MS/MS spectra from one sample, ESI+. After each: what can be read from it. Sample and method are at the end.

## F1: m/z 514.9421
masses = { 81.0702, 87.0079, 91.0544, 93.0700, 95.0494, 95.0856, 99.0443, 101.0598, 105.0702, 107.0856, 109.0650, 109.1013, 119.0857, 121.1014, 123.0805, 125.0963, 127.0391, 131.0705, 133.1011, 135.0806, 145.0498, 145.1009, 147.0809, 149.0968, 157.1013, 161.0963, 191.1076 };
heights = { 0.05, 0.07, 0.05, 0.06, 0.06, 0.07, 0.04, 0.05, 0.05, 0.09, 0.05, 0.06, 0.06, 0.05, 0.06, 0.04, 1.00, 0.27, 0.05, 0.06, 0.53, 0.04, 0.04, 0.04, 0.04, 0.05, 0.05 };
Formula only (level 4): C11H16BrF3O12, [M+K]+. Observed at 469 s.
Peak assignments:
- 81.0702 C6H9+
- 87.0079 C3H3O3+
- 91.0544 C7H7+
- 93.0700 C7H9+
- 95.0494 C6H7O+
- 95.0856 C7H11+
- 99.0443 C5H7O2+
- 101.0598 C5H9O2+
- 107.0856 C8H11+
- 109.0650 C7H9O+
- 109.1013 C8H13+
- 119.0857 C9H11+
- 123.0805 C8H11O+
- 125.0963 C8H13O+
- 127.0391 C6H7O3+
- 131.0705 C6H11O3+
- 135.0806 C9H11O+
- 145.0498 C6H9O4+

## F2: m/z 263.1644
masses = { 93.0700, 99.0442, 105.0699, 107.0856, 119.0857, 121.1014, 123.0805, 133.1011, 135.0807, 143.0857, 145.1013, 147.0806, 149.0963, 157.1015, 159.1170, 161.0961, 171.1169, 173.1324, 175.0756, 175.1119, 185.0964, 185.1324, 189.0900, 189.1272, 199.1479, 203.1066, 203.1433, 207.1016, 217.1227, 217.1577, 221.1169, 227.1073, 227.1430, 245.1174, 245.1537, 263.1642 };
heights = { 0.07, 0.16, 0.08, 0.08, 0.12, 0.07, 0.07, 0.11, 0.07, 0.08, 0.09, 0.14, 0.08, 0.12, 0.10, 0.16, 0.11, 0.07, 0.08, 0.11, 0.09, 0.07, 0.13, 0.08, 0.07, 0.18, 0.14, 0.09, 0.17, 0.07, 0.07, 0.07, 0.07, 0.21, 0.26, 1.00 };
Ion formula C16H23O3+; adduct and structure open. Confidence 1.00. Observed at 470 s.
Peak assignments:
- 93.0700 C7H9+
- 99.0442 C5H7O2+
- 105.0699 C8H9+
- 107.0856 C8H11+
- 119.0857 C9H11+
- 121.1014 C9H13+
- 123.0805 C8H11O+
- 133.1011 C10H13+
- 135.0807 C9H11O+
- 143.0857 C11H11+
- 145.1013 C11H13+
- 147.0806 C10H11O+
- 149.0963 C10H13O+
- 157.1015 C12H13+
- 159.1170 C12H15+
- 161.0961 C11H13O+
- 171.1169 C13H15+ loss of C3H8O3
- 173.1324 C13H17+ loss of C3H6O3
- 175.0756 C11H11O2+ loss of C5H12O
- 175.1119 C12H15O+ loss of C4H8O2
- 185.0964 C13H13O+ loss of C3H10O2
- 185.1324 C14H17+ loss of C2H6O3
- 189.1272 C13H17O+ loss of C3H6O2
- 199.1479 C15H19+ loss of CH2O2 + H2O
- 203.1066 C13H15O2+ loss of C3H8O
- 203.1433 C14H19O+ loss of C2H4O2
- 207.1016 C12H15O3+ loss of C4H8
- 217.1227 C14H17O2+ loss of C2H6O
- 221.1169 C13H17O3+ loss of C3H6
- 227.1430 C16H19O+ loss of 2 H2O
- 245.1537 C16H21O2+ loss of H2O
- 263.1642 C16H23O3+ (precursor)

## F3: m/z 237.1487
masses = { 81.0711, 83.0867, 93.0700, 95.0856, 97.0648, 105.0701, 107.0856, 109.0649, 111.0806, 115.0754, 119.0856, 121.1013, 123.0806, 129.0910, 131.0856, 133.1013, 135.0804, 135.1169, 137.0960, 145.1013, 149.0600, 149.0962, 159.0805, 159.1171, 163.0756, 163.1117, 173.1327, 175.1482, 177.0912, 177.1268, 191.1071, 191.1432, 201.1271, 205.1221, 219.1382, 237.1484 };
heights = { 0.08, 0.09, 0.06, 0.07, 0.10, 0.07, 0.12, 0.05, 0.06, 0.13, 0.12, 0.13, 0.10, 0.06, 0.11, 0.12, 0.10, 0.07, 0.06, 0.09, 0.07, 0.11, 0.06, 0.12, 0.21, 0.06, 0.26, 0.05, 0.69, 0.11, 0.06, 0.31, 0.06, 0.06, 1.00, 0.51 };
Ion C14H21O3+, likely [M+H]+ of C14H20O3; structure open. Confidence 0.92. Observed at 473 s.
Peak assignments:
- 93.0700 C7H9+
- 95.0856 C7H11+
- 97.0648 C6H9O+
- 105.0701 C8H9+
- 107.0856 C8H11+
- 109.0649 C7H9O+
- 111.0806 C7H11O+
- 115.0754 C6H11O2+
- 119.0856 C9H11+
- 121.1013 C9H13+
- 123.0806 C8H11O+
- 129.0910 C7H13O2+
- 131.0856 C10H11+
- 133.1013 C10H13+
- 135.0804 C9H11O+
- 135.1169 C10H15+
- 137.0960 C9H13O+
- 145.1013 C11H13+ loss of C3H8O3
- 149.0600 C9H9O2+ loss of C5H12O
- 149.0962 C10H13O+ loss of C4H8O2
- 159.0805 C11H11O+ loss of C3H10O2
- 159.1171 C12H15+ loss of C2H6O3
- 163.0756 C10H11O2+ loss of C4H10O
- 163.1117 C11H15O+ loss of C3H6O2
- 173.1327 C13H17+ loss of CH2O2 + H2O
- 175.1482 C13H19+ loss of CH2O3
- 177.0912 C11H13O2+ loss of C3H8O
- 177.1268 C12H17O+ loss of C2H4O2
- 191.1071 C12H15O2+ loss of C2H6O
- 191.1432 C13H19O+ loss of CH2O2
- 201.1271 C14H17O+ loss of 2 H2O
- 205.1221 C13H17O2+ loss of CH4O
- 219.1382 C14H19O2+ loss of H2O
- 237.1484 C14H21O3+ (precursor)

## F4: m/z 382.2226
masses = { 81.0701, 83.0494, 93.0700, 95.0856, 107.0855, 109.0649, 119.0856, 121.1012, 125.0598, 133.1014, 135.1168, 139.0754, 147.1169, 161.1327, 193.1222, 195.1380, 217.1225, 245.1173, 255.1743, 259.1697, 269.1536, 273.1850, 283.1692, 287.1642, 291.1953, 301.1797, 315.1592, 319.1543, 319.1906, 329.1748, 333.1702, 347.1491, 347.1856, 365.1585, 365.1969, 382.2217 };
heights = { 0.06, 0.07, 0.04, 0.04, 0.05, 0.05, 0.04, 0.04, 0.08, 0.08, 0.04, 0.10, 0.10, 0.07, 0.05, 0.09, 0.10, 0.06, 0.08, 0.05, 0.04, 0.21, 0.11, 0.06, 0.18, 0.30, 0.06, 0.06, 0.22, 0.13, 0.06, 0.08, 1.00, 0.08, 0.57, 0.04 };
Ion C20H32NO6+, likely [M+NH4]+ of C20H28O6; structure open. Confidence 1.00. Observed at 474 s.
Peak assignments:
- 81.0701 C6H9+
- 83.0494 C5H7O+
- 93.0700 C7H9+
- 95.0856 C7H11+
- 107.0855 C8H11+
- 109.0649 C7H9O+
- 119.0856 C9H11+
- 121.1012 C9H13+
- 125.0598 C7H9O2+
- 133.1014 C10H13+
- 135.1168 C10H15+
- 139.0754 C8H11O2+
- 147.1169 C11H15+
- 161.1327 C12H17+
- 193.1222 C12H17O2+
- 195.1380 C12H19O2+
- 217.1225 C14H17O2+
- 255.1743 C18H23O+
- 259.1697 C17H23O2+
- 269.1536 C18H21O2+
- 273.1850 C18H25O2+
- 283.1692 C19H23O2+ loss of CH9NO4
- 287.1642 C18H23O3+ loss of C2H9NO3
- 291.1953 C18H27O3+ loss of C2H5NO3
- 301.1797 C19H25O3+ loss of CH7NO3
- 315.1592 C19H23O4+ loss of CH9NO2
- 319.1543 C18H23O5+ loss of C2H9NO
- 319.1906 C19H27O4+ loss of CH5NO2
- 329.1748 C20H25O4+ loss of 2 H2O + NH3
- 333.1702 C19H25O5+ loss of CH7NO
- 347.1856 C20H27O5+ loss of H2O + NH3
- 365.1969 C20H29O6+ loss of NH3
- 382.2217 C20H32NO6+ (precursor)

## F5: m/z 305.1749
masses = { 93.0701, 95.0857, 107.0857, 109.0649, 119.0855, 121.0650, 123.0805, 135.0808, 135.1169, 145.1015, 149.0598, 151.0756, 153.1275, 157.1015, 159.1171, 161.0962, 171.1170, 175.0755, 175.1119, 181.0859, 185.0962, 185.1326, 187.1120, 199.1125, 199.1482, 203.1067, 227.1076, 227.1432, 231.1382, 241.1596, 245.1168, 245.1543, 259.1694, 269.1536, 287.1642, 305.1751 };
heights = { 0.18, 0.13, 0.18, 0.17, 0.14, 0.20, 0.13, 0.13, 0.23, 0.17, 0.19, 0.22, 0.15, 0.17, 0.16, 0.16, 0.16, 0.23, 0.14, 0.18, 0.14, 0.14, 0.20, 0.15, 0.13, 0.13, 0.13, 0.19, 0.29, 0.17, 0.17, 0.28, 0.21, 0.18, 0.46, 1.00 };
Ion formula C18H25O4+; adduct and structure open. Confidence 1.00. Observed at 475 s.
Peak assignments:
- 93.0701 C7H9+
- 95.0857 C7H11+
- 107.0857 C8H11+
- 109.0649 C7H9O+
- 119.0855 C9H11+
- 121.0650 C8H9O+
- 123.0805 C8H11O+
- 135.0808 C9H11O+
- 135.1169 C10H15+
- 145.1015 C11H13+
- 149.0598 C9H9O2+
- 151.0756 C9H11O2+
- 153.1275 C10H17O+
- 157.1015 C12H13+
- 159.1171 C12H15+
- 161.0962 C11H13O+
- 171.1170 C13H15+
- 175.0755 C11H11O2+
- 175.1119 C12H15O+
- 181.0859 C10H13O3+
- 185.0962 C13H13O+
- 185.1326 C14H17+
- 187.1120 C13H15O+
- 199.1125 C14H15O+
- 199.1482 C15H19+
- 203.1067 C13H15O2+
- 227.1076 C15H15O2+ loss of C3H10O2
- 227.1432 C16H19O+ loss of C2H6O3
- 231.1382 C15H19O2+ loss of C3H6O2
- 241.1596 C17H21O+ loss of CH2O2 + H2O
- 245.1168 C15H17O3+ loss of C3H8O
- 245.1543 C16H21O2+ loss of C2H4O2
- 259.1694 C17H23O2+ loss of CH2O2
- 269.1536 C18H21O2+ loss of 2 H2O
- 287.1642 C18H23O3+ loss of H2O
- 305.1751 C18H25O4+ (precursor)

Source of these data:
Source given for the study: Ocean Environmental Samples
Instrument: Q Exactive
Sample metadata: method: Q Exactive LC-MS
Title: 220420 PlumesBlooms EnvMetabOrbi
